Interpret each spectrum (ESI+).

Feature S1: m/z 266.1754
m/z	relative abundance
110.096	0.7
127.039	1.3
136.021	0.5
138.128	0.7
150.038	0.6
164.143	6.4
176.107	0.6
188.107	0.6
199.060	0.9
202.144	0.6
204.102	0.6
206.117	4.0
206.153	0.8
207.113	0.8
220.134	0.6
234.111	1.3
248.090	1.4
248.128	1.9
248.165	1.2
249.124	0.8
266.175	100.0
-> The ion is C15H24NO3+. Confidence 0.97. Retention time: 137 s.

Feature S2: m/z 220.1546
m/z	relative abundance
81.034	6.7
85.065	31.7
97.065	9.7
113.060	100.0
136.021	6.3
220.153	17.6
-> The ion is C10H22NO4+. Confidence 1.00. Retention time: 145 s.

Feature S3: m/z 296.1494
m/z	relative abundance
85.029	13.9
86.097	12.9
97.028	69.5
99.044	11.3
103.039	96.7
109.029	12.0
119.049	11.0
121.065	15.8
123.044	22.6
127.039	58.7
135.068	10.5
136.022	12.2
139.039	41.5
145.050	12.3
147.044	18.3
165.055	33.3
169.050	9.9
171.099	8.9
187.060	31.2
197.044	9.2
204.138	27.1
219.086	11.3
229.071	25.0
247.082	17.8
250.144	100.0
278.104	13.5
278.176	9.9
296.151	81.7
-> The ion is C15H22NO5+. Confidence 1.00. Retention time: 146 s.

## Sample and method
Source given for the study: environmental samples
Mass spectrometer: Q Exactive
Preparation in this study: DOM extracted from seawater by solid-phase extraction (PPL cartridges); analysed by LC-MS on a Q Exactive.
Run details: material: coral reef seawater dissolved organic matter; setting: coral reef; method: Q Exactive LC-MS; extract: solid-phase extraction (PPL)
Title: DOM - Curacao Coral Reef
